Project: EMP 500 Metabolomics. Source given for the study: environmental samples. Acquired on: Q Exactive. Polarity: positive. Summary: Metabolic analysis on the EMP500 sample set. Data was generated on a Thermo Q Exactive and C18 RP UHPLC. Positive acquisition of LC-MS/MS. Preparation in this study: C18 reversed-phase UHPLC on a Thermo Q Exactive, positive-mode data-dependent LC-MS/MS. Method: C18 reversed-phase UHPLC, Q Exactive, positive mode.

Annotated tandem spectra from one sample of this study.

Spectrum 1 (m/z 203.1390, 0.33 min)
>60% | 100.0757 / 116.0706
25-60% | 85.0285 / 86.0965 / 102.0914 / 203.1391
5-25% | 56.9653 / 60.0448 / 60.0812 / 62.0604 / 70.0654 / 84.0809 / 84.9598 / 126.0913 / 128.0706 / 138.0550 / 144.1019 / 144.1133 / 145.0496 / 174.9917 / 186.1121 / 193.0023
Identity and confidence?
The ion is C9H19N2O3+.
Assigned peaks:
  203.1391 C9H19N2O3+ (precursor)
  186.1121 C9H16NO3+
  144.1019 C7H14NO2+
  128.0706 C6H10NO2+
  126.0913 C7H12NO+
  116.0706 C5H10NO2+
  102.0914 C5H12NO+
  100.0757 C5H10NO+
  86.0965 C5H12N+
  85.0285 C4H5O2+
  84.0809 C5H10N+
  70.0654 C4H8N+
  62.0604 C2H8NO+
  60.0812 C3H10N+
  60.0448 C2H6NO+

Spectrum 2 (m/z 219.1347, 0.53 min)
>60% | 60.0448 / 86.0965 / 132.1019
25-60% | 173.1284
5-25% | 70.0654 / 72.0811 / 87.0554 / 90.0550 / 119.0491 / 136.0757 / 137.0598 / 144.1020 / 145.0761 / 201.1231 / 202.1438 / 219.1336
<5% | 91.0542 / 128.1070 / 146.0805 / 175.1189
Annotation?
C9H18N2O4, [M+H]+: Serylleucine or an isomer (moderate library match). CC(C)CC(NC(=O)C(N)CO)C(=O)O The spectrum does not separate it from Ser-Ile (CCC(C)C(NC(=O)C(N)CO)C(=O)O).
Assigned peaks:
  219.1336 C9H19N2O4+ (precursor)
  201.1231 C9H17N2O3+
  173.1284 C8H17N2O2+
  132.1019 C6H14NO2+
  128.1070 C7H14NO+
  90.0550 C3H8NO2+
  87.0554 C3H7N2O+
  86.0965 C5H12N+
  72.0811 C4H10N+
  70.0654 C4H8N+
  60.0448 C2H6NO+

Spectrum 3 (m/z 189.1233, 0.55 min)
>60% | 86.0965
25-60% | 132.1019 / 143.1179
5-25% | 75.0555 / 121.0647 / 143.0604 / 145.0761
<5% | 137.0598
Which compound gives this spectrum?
Ion C8H17N2O3+, likely [M+H]+ of C8H16N2O3; structure open. Likely class: Carboxylic acids and derivatives.
Chance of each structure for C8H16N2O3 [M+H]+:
  Gly-Ile, CCC(C)C(NC(=O)CN)C(=O)O 15%
  Gly-Leu, CC(C)CC(NC(=O)CN)C(=O)O 12%
  other 73%
Assigned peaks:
  143.1179 C7H15N2O+
  132.1019 C6H14NO2+
  86.0965 C5H12N+
  75.0555 C2H7N2O+

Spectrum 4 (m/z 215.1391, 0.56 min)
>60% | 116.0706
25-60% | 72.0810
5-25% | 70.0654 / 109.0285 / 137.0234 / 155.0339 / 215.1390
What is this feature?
[M+H]+, C10H18N2O3, CC(C)C(N)C(=O)N1CCCC1C(=O)O, Valylproline [level 2].
Assigned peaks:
  215.1390 C10H19N2O3+ (precursor)
  116.0706 C5H10NO2+ (piece *N1CCCC1C(=O)O)
  72.0810 C4H10N+ valine immonium
  70.0654 C4H8N+ pyrrolinium (proline/pyrrolidine immonium)

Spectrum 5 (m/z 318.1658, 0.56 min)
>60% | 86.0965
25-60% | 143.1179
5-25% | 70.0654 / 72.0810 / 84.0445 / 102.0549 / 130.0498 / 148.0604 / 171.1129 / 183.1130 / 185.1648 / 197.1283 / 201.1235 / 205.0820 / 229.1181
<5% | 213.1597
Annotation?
Ion C13H24N3O6+, likely [M+H]+ of C13H23N3O6; structure open.
Assigned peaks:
  229.1181 C10H17N2O4+
  213.1597 C11H21N2O2+
  205.0820 C7H13N2O5+
  201.1235 C9H17N2O3+
  197.1283 C10H17N2O2+
  185.1648 C10H21N2O+
  183.1130 C9H15N2O2+
  171.1129 C8H15N2O2+
  148.0604 C5H10NO4+
  143.1179 C7H15N2O+
  130.0498 C5H8NO3+
  102.0549 C4H8NO2+
  86.0965 C5H12N+
  84.0445 C4H6NO+
  72.0810 C4H10N+
  70.0654 C4H8N+

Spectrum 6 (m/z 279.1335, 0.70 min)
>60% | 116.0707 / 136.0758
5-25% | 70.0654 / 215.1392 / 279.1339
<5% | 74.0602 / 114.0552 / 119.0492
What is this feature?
Level 2: tyrosyl-proline | C14H18N2O4 | [M+H]+ | NC(Cc1ccc(O)cc1)C(=O)N1CCCC1C(=O)O.
Assigned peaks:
  279.1339 C14H19N2O4+ (precursor)
  136.0758 C8H10NO+ tyrosine immonium
  119.0492 C8H7O+
  116.0707 C5H10NO2+ (piece *N1CCCC1C(=O)O)
  114.0552 C5H8NO2+ (piece *N1CCCC1C(=O)O)
  70.0654 C4H8N+ pyrrolinium (proline/pyrrolidine immonium)

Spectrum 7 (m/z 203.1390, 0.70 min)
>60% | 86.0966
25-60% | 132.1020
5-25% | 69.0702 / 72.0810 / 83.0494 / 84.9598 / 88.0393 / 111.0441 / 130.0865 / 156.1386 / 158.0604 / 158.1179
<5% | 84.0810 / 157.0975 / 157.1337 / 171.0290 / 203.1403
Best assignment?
Ion C9H19N2O3+, likely [M+H]+ of C9H18N2O3; structure open. Likely class: Carboxylic acids and derivatives.
Chance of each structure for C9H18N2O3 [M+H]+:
  Ala-Ile, CCC(C)C(NC(=O)C(C)N)C(=O)O 6%
  Ala-Leu, CC(C)CC(NC(=O)C(C)N)C(=O)O 4%
  2-(3-aminopropanoylamino)-3-methylpentanoic acid, CCC(C)C(NC(=O)CCN)C(=O)O 3%
  other 87%
Assigned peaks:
  203.1403 C9H19N2O3+ (precursor)
  158.1179 C8H16NO2+
  157.1337 C8H17N2O+
  157.0975 C7H13N2O2+
  132.1020 C6H14NO2+
  130.0865 C6H12NO2+
  111.0441 C6H7O2+
  88.0393 C3H6NO2+
  86.0966 C5H12N+
  84.0810 C5H10N+
  83.0494 C5H7O+
  72.0810 C4H10N+
  69.0702 C5H9+

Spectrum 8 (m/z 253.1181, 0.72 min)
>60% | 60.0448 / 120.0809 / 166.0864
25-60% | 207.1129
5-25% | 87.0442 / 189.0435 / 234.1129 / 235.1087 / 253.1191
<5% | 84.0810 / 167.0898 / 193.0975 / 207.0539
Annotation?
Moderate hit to Ser-phe, NC(CO)C(=O)NC(Cc1ccccc1)C(=O)O; C12H16N2O4 as [M+H]+. The formula is firmer than the structure.
Assigned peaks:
  253.1191 C12H17N2O4+ (precursor)
  235.1087 C12H15N2O3+
  207.1129 C11H15N2O2+
  166.0864 C9H12NO2+
  120.0809 C8H10N+
  84.0810 C5H10N+
  60.0448 C2H6NO+

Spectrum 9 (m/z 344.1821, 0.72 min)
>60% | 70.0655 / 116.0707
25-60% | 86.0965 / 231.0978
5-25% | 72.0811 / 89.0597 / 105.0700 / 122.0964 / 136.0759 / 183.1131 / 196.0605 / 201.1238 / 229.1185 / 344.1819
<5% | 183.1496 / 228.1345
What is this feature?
Ion C15H26N3O6+, likely [M+H]+ of C15H25N3O6; structure open.
Chance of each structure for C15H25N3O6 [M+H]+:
  Ile-Asp-Pro, CCC(C)C(N)C(=O)NC(CC(=O)O)C(=O)N1CCCC1C(=O)O 49%
  Leu-Asp-Pro, CC(C)CC(N)C(=O)NC(CC(=O)O)C(=O)N1CCCC1C(=O)O 11%
  other 40%
Assigned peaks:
  344.1819 C15H26N3O6+ (precursor)
  231.0978 C9H15N2O5+
  229.1185 C10H17N2O4+
  228.1345 C10H18N3O3+
  201.1238 C9H17N2O3+
  196.0605 C9H10NO4+
  183.1496 C10H19N2O+
  183.1131 C9H15N2O2+
  136.0759 C8H10NO+
  122.0964 C8H12N+
  116.0707 C5H10NO2+
  105.0700 C8H9+
  89.0597 C4H9O2+
  86.0965 C5H12N+
  72.0811 C4H10N+
  70.0655 C4H8N+

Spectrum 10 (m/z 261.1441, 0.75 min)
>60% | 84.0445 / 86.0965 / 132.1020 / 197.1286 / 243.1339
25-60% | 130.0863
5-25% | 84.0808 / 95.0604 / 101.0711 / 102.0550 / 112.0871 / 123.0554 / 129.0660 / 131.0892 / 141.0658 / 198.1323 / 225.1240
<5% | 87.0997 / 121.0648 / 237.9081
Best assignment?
Ion C11H21N2O5+, likely [M+H]+ of C11H20N2O5; structure open.
Chance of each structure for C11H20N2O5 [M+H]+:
  Glu-Leu, CC(C)CC(NC(=O)C(N)CCC(=O)O)C(=O)O 50%
  glutamylisoleucine, CCC(C)C(NC(=O)C(N)CCC(=O)O)C(=O)O 4%
  other 46%
Assigned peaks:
  243.1339 C11H19N2O4+
  225.1240 C11H17N2O3+
  197.1286 C10H17N2O2+
  141.0658 C6H9N2O2+
  132.1020 C6H14NO2+
  130.0863 C6H12NO2+
  129.0660 C5H9N2O2+
  123.0554 C6H7N2O+
  121.0648 C8H9O+
  102.0550 C4H8NO2+
  101.0711 C4H9N2O+
  95.0604 C5H7N2+
  86.0965 C5H12N+
  84.0808 C5H10N+
  84.0445 C4H6NO+

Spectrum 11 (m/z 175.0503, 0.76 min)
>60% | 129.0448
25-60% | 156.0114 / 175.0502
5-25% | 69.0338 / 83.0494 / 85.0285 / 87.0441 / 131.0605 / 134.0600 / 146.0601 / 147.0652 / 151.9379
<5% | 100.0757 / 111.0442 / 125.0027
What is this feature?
Ion C9H7N2O2+, likely [M+H]+ of C9H6N2O2; structure open.
Chance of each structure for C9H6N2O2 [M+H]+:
  quinoxaline-2-carboxylic acid, O=C(O)c1cnc2ccccc2n1 8%
  quinazoline-4-carboxylic acid, O=C(O)c1ncnc2ccccc12 7%
  other 85%
Assigned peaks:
  175.0502 C9H7N2O2+ (precursor)
  131.0605 C8H7N2+
  129.0448 C8H5N2+

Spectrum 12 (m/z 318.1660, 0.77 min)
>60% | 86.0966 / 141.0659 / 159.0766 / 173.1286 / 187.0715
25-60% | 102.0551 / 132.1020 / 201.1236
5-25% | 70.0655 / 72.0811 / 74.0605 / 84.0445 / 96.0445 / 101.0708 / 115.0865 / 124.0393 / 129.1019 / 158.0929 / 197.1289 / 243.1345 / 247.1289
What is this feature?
Ion C13H24N3O6+, likely [M+H]+ of C13H23N3O6; structure open.
Assigned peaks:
  247.1289 C10H19N2O5+
  243.1345 C11H19N2O4+
  201.1236 C9H17N2O3+
  197.1289 C10H17N2O2+
  187.0715 C7H11N2O4+
  173.1286 C8H17N2O2+
  159.0766 C6H11N2O3+
  158.0929 C6H12N3O2+
  141.0659 C6H9N2O2+
  132.1020 C6H14NO2+
  129.1019 C6H13N2O+
  124.0393 C6H6NO2+
  115.0865 C5H11N2O+
  102.0551 C4H8NO2+
  101.0708 C4H9N2O+
  96.0445 C5H6NO+
  86.0966 C5H12N+
  84.0445 C4H6NO+
  74.0605 C3H8NO+
  72.0811 C4H10N+
  70.0655 C4H8N+

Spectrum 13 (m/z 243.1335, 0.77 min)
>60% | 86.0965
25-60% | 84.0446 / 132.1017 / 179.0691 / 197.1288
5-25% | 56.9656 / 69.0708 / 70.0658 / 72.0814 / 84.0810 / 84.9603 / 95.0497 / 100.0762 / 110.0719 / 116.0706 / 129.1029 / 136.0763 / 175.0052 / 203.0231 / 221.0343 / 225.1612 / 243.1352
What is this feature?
The ion is C11H19N2O4+. Likely class: Carboxylic acids and derivatives.
Assigned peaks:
  243.1352 C11H19N2O4+ (precursor)
  197.1288 C10H17N2O2+
  136.0763 C8H10NO+
  132.1017 C6H14NO2+
  129.1029 C6H13N2O+
  116.0706 C5H10NO2+
  100.0762 C5H10NO+
  95.0497 C6H7O+
  86.0965 C5H12N+
  84.0810 C5H10N+
  84.0446 C4H6NO+
  72.0814 C4H10N+
  70.0658 C4H8N+
  69.0708 C5H9+

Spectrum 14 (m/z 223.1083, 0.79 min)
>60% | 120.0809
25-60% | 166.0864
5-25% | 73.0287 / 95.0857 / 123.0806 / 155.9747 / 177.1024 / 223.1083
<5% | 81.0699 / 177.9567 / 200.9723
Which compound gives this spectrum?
Level 3: C11H14N2O3 | [M+H]+ | Glycyl-L-phenylalanine or isomer | NCC(=O)NC(Cc1ccccc1)C(=O)O.
Assigned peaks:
  223.1083 C11H15N2O3+ (precursor)
  177.1024 C10H13N2O+
  166.0864 C9H12NO2+
  120.0809 C8H10N+

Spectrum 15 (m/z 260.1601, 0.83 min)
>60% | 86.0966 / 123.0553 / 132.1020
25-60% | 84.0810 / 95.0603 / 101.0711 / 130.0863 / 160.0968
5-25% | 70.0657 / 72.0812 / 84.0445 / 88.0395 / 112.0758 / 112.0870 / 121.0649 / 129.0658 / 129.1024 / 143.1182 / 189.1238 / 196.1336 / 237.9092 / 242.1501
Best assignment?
Ion C11H22N3O4+, likely [M+H]+ of C11H21N3O4; structure open.
Assigned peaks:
  242.1501 C11H20N3O3+
  189.1238 C8H17N2O3+
  160.0968 C7H14NO3+
  143.1182 C7H15N2O+
  132.1020 C6H14NO2+
  130.0863 C6H12NO2+
  129.1024 C6H13N2O+
  129.0658 C5H9N2O2+
  123.0553 C6H7N2O+
  121.0649 C8H9O+
  112.0870 C5H10N3+
  112.0758 C6H10NO+
  101.0711 C4H9N2O+
  95.0603 C5H7N2+
  88.0395 C3H6NO2+
  86.0966 C5H12N+
  84.0810 C5H10N+
  84.0445 C4H6NO+
  72.0812 C4H10N+
  70.0657 C4H8N+

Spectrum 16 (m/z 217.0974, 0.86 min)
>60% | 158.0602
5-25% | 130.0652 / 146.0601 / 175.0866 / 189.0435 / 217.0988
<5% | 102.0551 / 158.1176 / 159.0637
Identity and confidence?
The ion is C12H13N2O2+.
Chance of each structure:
  Bacilsubteramide A, CC(=O)NCCC1(O)C(=O)Nc2ccccc21 as [M+H-H2O]+ 17%
  CC(=O)NCC=C1C(=O)Nc2ccccc21 as [M+H]+ (in silico) 3%
  other 80%
Assigned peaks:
  217.0988 C12H13N2O2+ (precursor)
  175.0866 C10H11N2O+
  158.0602 C10H8NO+
  146.0601 C9H8NO+
  130.0652 C9H8N+
  102.0551 C4H8NO2+

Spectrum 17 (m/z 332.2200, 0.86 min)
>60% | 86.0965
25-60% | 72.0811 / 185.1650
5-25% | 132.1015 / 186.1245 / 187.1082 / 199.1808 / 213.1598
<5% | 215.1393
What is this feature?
Ion C15H30N3O5+, likely [M+H]+ of C15H29N3O5; structure open.
Chance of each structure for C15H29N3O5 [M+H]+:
  Leu-Val-Thr, CC(C)CC(N)C(=O)NC(C(=O)NC(C(=O)O)C(C)O)C(C)C 9%
  Ile-Val-Thr, CCC(C)C(N)C(=O)NC(C(=O)NC(C(=O)O)C(C)O)C(C)C 3%
  other 88%
Assigned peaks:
  215.1393 C10H19N2O3+
  213.1598 C11H21N2O2+
  199.1808 C11H23N2O+
  187.1082 C8H15N2O3+
  186.1245 C8H16N3O2+
  185.1650 C10H21N2O+
  132.1015 C6H14NO2+
  86.0965 C5H12N+
  72.0811 C4H10N+

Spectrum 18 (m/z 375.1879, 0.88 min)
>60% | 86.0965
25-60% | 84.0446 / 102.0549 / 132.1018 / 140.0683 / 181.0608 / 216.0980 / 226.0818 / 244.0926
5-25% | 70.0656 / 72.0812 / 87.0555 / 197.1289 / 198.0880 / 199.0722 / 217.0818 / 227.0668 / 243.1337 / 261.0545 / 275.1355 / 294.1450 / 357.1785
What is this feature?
Ion C15H27N4O7+, likely [M+H]+ of C15H26N4O7; structure open.
Assigned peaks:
  357.1785 C15H25N4O6+
  294.1450 C14H20N3O4+
  275.1355 C10H19N4O5+
  244.0926 C9H14N3O5+
  243.1337 C11H19N2O4+
  227.0668 C9H11N2O5+
  226.0818 C9H12N3O4+
  217.0818 C8H13N2O5+
  216.0980 C8H14N3O4+
  199.0722 C8H11N2O4+
  198.0880 C8H12N3O3+
  197.1289 C10H17N2O2+
  181.0608 C8H9N2O3+
  132.1018 C6H14NO2+
  102.0549 C4H8NO2+
  87.0555 C3H7N2O+
  86.0965 C5H12N+
  84.0446 C4H6NO+
  72.0812 C4H10N+
  70.0656 C4H8N+

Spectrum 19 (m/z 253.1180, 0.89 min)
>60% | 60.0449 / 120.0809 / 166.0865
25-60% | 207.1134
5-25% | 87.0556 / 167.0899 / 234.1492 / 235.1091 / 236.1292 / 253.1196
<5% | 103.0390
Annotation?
[M+H]+ of C12H16N2O4. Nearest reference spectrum Ser-phe, NC(CO)C(=O)NC(Cc1ccccc1)C(=O)O; the fit is partial, so an isomer is as likely.
Assigned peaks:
  253.1196 C12H17N2O4+ (precursor)
  235.1091 C12H15N2O3+
  207.1134 C11H15N2O2+
  166.0865 C9H12NO2+
  120.0809 C8H10N+
  87.0556 C3H7N2O+
  60.0449 C2H6NO+

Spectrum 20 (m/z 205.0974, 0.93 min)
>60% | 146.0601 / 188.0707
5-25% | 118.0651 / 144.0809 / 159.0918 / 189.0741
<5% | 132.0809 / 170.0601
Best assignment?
[M+H]+ of Tryptophan (C11H12N2O2); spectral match. c1(CC(N)C(=O)O)c[nH]c2ccccc12 Alternative with the same formula: O=C(O)CNCc1c[nH]c2ccccc12.
Assigned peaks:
  188.0707 C11H10NO2+
  170.0601 C11H8NO+
  159.0918 C10H11N2+
  146.0601 C9H8NO+
  144.0809 C10H10N+
  132.0809 C9H10N+
  118.0651 C8H8N+

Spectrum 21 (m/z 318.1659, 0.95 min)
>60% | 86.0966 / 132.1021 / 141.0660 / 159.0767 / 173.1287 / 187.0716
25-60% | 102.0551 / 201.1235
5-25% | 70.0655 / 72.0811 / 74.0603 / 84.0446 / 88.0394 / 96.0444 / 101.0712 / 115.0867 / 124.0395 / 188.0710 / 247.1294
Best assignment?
Ion C13H24N3O6+, likely [M+H]+ of C13H23N3O6; structure open.
Assigned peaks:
  247.1294 C10H19N2O5+
  201.1235 C9H17N2O3+
  188.0710 C11H10NO2+
  187.0716 C7H11N2O4+
  173.1287 C8H17N2O2+
  159.0767 C6H11N2O3+
  141.0660 C6H9N2O2+
  132.1021 C6H14NO2+
  124.0395 C6H6NO2+
  115.0867 C5H11N2O+
  102.0551 C4H8NO2+
  101.0712 C4H9N2O+
  96.0444 C5H6NO+
  88.0394 C3H6NO2+
  86.0966 C5H12N+
  84.0446 C4H6NO+
  74.0603 C3H8NO+
  72.0811 C4H10N+
  70.0655 C4H8N+

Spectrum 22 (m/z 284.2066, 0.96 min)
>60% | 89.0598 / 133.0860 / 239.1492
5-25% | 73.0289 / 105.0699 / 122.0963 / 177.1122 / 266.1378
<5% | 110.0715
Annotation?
Ion C12H30NO6+, likely [M+NH4]+ of C12H26O6; structure open. Likely class: Organooxygen compounds.
Chance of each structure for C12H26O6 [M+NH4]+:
  3,6,9,12,15-Pentaoxaheptadecan-1-ol, CCOCCOCCOCCOCCOCCO 54%
  other 46%
Assigned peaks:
  239.1492 C10H23O6+
  133.0860 C6H13O3+
  105.0699 C8H9+
  89.0598 C4H9O2+
  73.0289 C3H5O2+

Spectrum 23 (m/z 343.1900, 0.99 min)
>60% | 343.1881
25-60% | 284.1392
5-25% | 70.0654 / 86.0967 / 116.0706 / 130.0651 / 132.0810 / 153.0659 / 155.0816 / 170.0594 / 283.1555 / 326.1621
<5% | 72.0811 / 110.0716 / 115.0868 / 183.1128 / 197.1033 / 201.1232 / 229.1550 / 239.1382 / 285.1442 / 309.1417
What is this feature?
Ion C17H23N6O2+, likely [M+H]+ of C17H22N6O2; structure open.
Chance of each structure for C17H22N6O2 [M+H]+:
  NC(N)=NCCCC1NC(=O)C(Cc2c[nH]c3ccccc23)NC1=O 50%
  other 50%
Assigned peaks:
  343.1881 C17H23N6O2+ (precursor)
  326.1621 C17H20N5O2+
  284.1392 C16H18N3O2+
  283.1555 C16H19N4O+
  197.1033 C8H13N4O2+
  183.1128 C9H15N2O2+
  170.0594 C11H8NO+
  155.0816 C7H11N2O2+
  153.0659 C7H9N2O2+
  132.0810 C9H10N+
  130.0651 C9H8N+
  116.0706 C5H10NO2+
  115.0868 C5H11N2O+
  110.0716 C5H8N3+
  86.0967 C5H12N+
  72.0811 C4H10N+
  70.0654 C4H8N+

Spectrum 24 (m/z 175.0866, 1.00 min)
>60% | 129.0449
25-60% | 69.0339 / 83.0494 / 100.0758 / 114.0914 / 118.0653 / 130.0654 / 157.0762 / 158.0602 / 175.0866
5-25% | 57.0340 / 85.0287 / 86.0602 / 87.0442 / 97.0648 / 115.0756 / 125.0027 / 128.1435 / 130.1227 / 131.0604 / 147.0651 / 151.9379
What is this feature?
Ion C10H11N2O+, likely [M+H]+ of C10H10N2O; structure open.
Chance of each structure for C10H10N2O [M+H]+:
  Cc1cc(=O)[nH]c2cc(N)ccc12 13%
  amino(quinolin-8-yl)methanol, NC(O)c1cccc2cccnc12 8%
  Nc1cccc2cc(O)cc(N)c12 (in silico) 4%
  other 75%
Assigned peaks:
  175.0866 C10H11N2O+ (precursor)
  158.0602 C10H8NO+
  157.0762 C10H9N2+
  131.0604 C8H7N2+
  130.0654 C9H8N+
  129.0449 C8H5N2+
  118.0653 C8H8N+
  97.0648 C6H9O+
  86.0602 C4H8NO+
  83.0494 C5H7O+
  69.0339 C4H5O+
  57.0340 C3H5O+

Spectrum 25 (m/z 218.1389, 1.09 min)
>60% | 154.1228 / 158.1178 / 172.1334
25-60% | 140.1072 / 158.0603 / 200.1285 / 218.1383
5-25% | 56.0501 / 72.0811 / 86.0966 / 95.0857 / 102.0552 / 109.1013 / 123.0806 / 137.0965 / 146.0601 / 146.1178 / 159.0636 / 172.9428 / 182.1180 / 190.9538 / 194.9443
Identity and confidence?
The ion is C10H20NO4+.
Assigned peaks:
  218.1383 C10H20NO4+ (precursor)
  200.1285 C10H18NO3+
  182.1180 C10H16NO2+
  172.1334 C9H18NO2+
  158.1178 C8H16NO2+
  154.1228 C9H16NO+
  146.1178 C7H16NO2+
  140.1072 C8H14NO+
  137.0965 C9H13O+
  123.0806 C8H11O+
  109.1013 C8H13+
  102.0552 C4H8NO2+
  95.0857 C7H11+
  86.0966 C5H12N+
  72.0811 C4H10N+
  56.0501 C3H6N+
